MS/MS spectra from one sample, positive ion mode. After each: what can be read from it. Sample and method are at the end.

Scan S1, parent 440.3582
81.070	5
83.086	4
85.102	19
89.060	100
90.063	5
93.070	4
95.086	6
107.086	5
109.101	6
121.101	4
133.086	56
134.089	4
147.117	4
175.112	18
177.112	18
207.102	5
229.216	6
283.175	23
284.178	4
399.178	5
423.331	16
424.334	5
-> Likely formula C22H46O7 ([M+NH4]+, ion C22H50NO7+). Likely class: Organooxygen compounds. (p = 0.97). Eluted at 5.2 min.
Structure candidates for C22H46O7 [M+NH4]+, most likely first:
  CCCCCCCCCCOCCOCCOCCOCCOCCOCCO: 0.45
  CC(C)CCCCCCCOCCOCCOCCOCCOCCOCCO: 0.06
  not listed: 0.49
Fragment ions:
  m/z 81.070 C6H9+
  m/z 83.086 C6H11+
  m/z 85.102 C6H13+
  m/z 89.060 C4H9O2+
  m/z 95.086 C7H11+
  m/z 107.086 C8H11+
  m/z 109.101 C8H13+
  m/z 175.112 C12H15O+
  m/z 177.112 C8H17O4+
  m/z 229.216 C14H29O2+
  m/z 283.175 C12H27O7+
  m/z 423.331 C22H47O7+ (loss of NH3)

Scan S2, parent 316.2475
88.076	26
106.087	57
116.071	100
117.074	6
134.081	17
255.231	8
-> The ion is C17H34NO4+. Likely class: Fatty Acyls. (p = 1.00). Eluted at 5.3 min.
Fragment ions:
  m/z 88.076 C4H10NO+
  m/z 106.087 C4H12NO2+
  m/z 116.071 C5H10NO2+
  m/z 134.081 C5H12NO3+
  m/z 255.231 C16H31O2+ (loss of CH3NO2)

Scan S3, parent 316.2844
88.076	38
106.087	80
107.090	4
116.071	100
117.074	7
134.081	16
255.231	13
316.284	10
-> Likely formula C18H37NO3 ([M+H]+, ion C18H38NO3+). Likely class: Fatty Acyls. (p = 0.98). Eluted at 5.3 min.
Fragment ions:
  m/z 88.076 C4H10NO+
  m/z 106.087 C4H12NO2+
  m/z 116.071 C5H10NO2+
  m/z 134.081 C5H12NO3+
  m/z 255.231 C16H31O2+ (loss of C2H7NO)
  m/z 316.284 C18H38NO3+ precursor

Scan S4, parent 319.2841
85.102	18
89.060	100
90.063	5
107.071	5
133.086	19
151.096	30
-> Level 3: C18H38O4 | [M+H]+ | Triethylene Glycol Monododecyl Ether or isomer | CCCCCCCCCCCCOCCOCCOCCO Chain, branch and double-bond positions are not determined. Eluted at 5.3 min.
Fragment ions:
  m/z 85.102 C6H13+
  m/z 107.071 C4H11O3+
  m/z 151.096 C6H15O4+

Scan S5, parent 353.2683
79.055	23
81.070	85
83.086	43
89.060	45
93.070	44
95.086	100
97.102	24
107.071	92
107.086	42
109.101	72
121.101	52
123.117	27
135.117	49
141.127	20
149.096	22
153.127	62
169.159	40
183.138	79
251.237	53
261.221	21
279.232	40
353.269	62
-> The ion is C21H37O4+. (p = 1.00). Eluted at 5.3 min.
Fragment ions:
  m/z 79.055 C6H7+
  m/z 81.070 C6H9+
  m/z 83.086 C6H11+
  m/z 93.070 C7H9+
  m/z 95.086 C7H11+
  m/z 97.102 C7H13+
  m/z 107.071 C4H11O3+
  m/z 107.086 C8H11+
  m/z 109.101 C8H13+
  m/z 121.101 C9H13+
  m/z 123.117 C9H15+
  m/z 135.117 C10H15+
  m/z 141.127 C9H17O+
  m/z 149.096 C10H13O+
  m/z 153.127 C10H17O+
  m/z 169.159 C11H21O+
  m/z 183.138 C11H19O2+
  m/z 251.237 C17H31O+
  m/z 261.221 C18H29O+ (loss of C3H8O3)
  m/z 279.232 C18H31O2+ (loss of C3H6O2)
  m/z 353.269 C21H37O4+ precursor

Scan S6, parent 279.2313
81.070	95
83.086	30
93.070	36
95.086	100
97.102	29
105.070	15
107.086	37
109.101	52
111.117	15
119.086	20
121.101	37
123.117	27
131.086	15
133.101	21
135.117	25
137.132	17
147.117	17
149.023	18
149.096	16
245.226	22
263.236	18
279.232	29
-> The ion is C18H31O2+. Likely class: Fatty Acyls. (p = 1.00) Possibly an in-source product of S5. Eluted at 5.3 min.
Fragment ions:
  m/z 81.070 C6H9+
  m/z 83.086 C6H11+
  m/z 93.070 C7H9+
  m/z 95.086 C7H11+
  m/z 97.102 C7H13+
  m/z 105.070 C8H9+
  m/z 107.086 C8H11+
  m/z 109.101 C8H13+
  m/z 111.117 C8H15+
  m/z 119.086 C9H11+
  m/z 121.101 C9H13+
  m/z 123.117 C9H15+
  m/z 131.086 C10H11+
  m/z 135.117 C10H15+
  m/z 137.132 C10H17+
  m/z 147.117 C11H15+
  m/z 149.096 C10H13O+
  m/z 279.232 C18H31O2+ precursor

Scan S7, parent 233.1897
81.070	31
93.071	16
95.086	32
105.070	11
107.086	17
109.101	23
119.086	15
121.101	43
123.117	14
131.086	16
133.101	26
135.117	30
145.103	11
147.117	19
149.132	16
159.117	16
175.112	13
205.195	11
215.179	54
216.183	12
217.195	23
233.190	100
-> The ion is C16H25O+. (p = 1.00). Eluted at 5.3 min.
Fragment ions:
  m/z 81.070 C6H9+
  m/z 95.086 C7H11+
  m/z 105.070 C8H9+
  m/z 107.086 C8H11+
  m/z 109.101 C8H13+
  m/z 119.086 C9H11+
  m/z 121.101 C9H13+
  m/z 123.117 C9H15+
  m/z 131.086 C10H11+
  m/z 135.117 C10H15+ (loss of C6H10O)
  m/z 147.117 C11H15+ (loss of C5H10O)
  m/z 149.132 C11H17+ (loss of C5H8O)
  m/z 159.117 C12H15+ (loss of C4H10O)
  m/z 175.112 C12H15O+ (loss of C4H10)
  m/z 205.195 C15H25+ (loss of CO)
  m/z 215.179 C16H23+ (loss of H2O)
  m/z 233.190 C16H25O+ precursor

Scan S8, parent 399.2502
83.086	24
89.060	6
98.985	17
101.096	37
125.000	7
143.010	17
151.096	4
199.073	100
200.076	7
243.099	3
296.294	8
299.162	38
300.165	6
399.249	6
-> Level 3: C18H39O7P | [M+H]+ | Tri(butoxyethyl)phosphate or isomer | CCCCOCCOP(=O)(OCCOCCCC)OCCOCCCC. (Organic phosphoric acids and derivatives). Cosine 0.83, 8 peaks. Eluted at 5.3 min.
Fragment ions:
  m/z 83.086 C6H11+
  m/z 98.985 H4O4P+
  m/z 101.096 C6H13O+
  m/z 125.000 C2H6O4P+
  m/z 143.010 C2H8O5P+
  m/z 199.073 C6H16O5P+
  m/z 243.099 C8H20O6P+
  m/z 299.162 C12H28O6P+
  m/z 399.249 C18H40O7P+ precursor

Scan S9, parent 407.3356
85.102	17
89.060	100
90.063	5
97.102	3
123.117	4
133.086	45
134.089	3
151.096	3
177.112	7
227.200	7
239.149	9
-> Formula C22H46O6, ion [M+H]+. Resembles Laureth-5 (C(C)CCCCCCCCCCOCCOCCOCCOCCOCCO) but not peak for peak; possibly an isomer. The spectrum does not place double bonds or branches. Class: Organic oxygen compounds / Organooxygen compounds. Eluted at 5.3 min.
Fragment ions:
  m/z 85.102 C6H13+
  m/z 97.102 C7H13+
  m/z 151.096 C6H15O4+
  m/z 239.149 C10H23O6+

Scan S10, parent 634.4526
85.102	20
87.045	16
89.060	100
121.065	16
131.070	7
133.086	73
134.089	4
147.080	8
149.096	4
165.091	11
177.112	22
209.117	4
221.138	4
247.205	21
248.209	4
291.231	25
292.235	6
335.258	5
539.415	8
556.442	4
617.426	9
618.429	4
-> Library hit: Nonoxynol-9; C33H60O10; [M+NH4]+; CCCCCCCCCc1ccc(OCCOCCOCCOCCOCCOCCOCCOCCOCCO)cc1. Class: Benzenoids > Phenol ethers. Eluted at 5.4 min.
Fragment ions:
  m/z 85.102 C6H13+
  m/z 87.045 C4H7O2+
  m/z 89.060 C4H9O2+
  m/z 121.065 C8H9O+
  m/z 131.070 C6H11O3+
  m/z 147.080 C10H11O+
  m/z 149.096 C10H13O+
  m/z 165.091 C10H13O2+
  m/z 177.112 C8H17O4+
  m/z 209.117 C12H17O3+
  m/z 221.138 C10H21O5+
  m/z 247.205 C17H27O+
  m/z 291.231 C19H31O2+
  m/z 335.258 C21H35O3+
  m/z 617.426 C33H61O10+ (loss of NH3)

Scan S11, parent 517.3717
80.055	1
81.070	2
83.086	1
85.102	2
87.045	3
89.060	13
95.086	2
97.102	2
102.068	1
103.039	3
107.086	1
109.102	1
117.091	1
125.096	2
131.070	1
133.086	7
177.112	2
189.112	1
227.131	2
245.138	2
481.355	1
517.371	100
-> Likely formula C26H54O8 ([M+Na]+, ion C26H54NaO8+). Likely class: Organooxygen compounds. This ion alone may not settle the call. (p = 0.92). Eluted at 5.4 min.
Fragment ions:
  m/z 81.070 C6H9+
  m/z 83.086 C6H11+
  m/z 85.102 C6H13+
  m/z 87.045 C4H7O2+
  m/z 89.060 C4H9O2+
  m/z 95.086 C7H11+
  m/z 97.102 C7H13+
  m/z 103.039 C4H7O3+
  m/z 107.086 C8H11+
  m/z 109.102 C8H13+
  m/z 117.091 C6H13O2+
  m/z 125.096 C8H13O+
  m/z 131.070 C6H11O3+
  m/z 177.112 C8H17O4+
  m/z 189.112 C9H17O4+
  m/z 245.138 C12H21O5+
  m/z 517.371 C26H54NaO8+ precursor

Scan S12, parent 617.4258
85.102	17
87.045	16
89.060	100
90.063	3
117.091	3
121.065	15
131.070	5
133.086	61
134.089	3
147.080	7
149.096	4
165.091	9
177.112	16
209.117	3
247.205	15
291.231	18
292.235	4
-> [M+H]+ of C33H60O10: Nonoxynol-9, CCCCCCCCCc1ccc(OCCOCCOCCOCCOCCOCCOCCOCCOCCO)cc1, or an isomer much like it. Likely class: Phenol ethers. (p = 0.90). Eluted at 5.4 min.
Structure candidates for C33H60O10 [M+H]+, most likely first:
  Nonoxynol-9, CCCCCCCCCc1ccc(OCCOCCOCCOCCOCCOCCOCCOCCOCCO)cc1: 0.38
  CCC(C)CC(C)(CC)c1ccc(OCCOCCOCCOCCOCCOCCOCCOCCOCCO)cc1: 0.13
  CCC(C)CCC(CC)c1ccc(OCCOCCOCCOCCOCCOCCOCCOCCOCCO)cc1: 0.09
  CCCCCCC(C)(C)c1ccc(OCCOCCOCCOCCOCCOCCOCCOCCOCCO)cc1: 0.06
  not listed: 0.34
Fragment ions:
  m/z 85.102 C6H13+
  m/z 87.045 C4H7O2+
  m/z 89.060 C4H9O2+
  m/z 121.065 C8H9O+
  m/z 131.070 C6H11O3+
  m/z 147.080 C10H11O+
  m/z 149.096 C10H13O+
  m/z 165.091 C10H13O2+
  m/z 177.112 C8H17O4+
  m/z 247.205 C17H27O+
  m/z 291.231 C19H31O2+

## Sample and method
Source given for the study: environmental samples
MS platform: Q Exactive
Preparation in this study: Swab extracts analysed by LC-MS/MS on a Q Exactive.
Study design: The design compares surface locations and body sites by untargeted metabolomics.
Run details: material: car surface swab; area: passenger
Data set: MS Human habitat Group 3
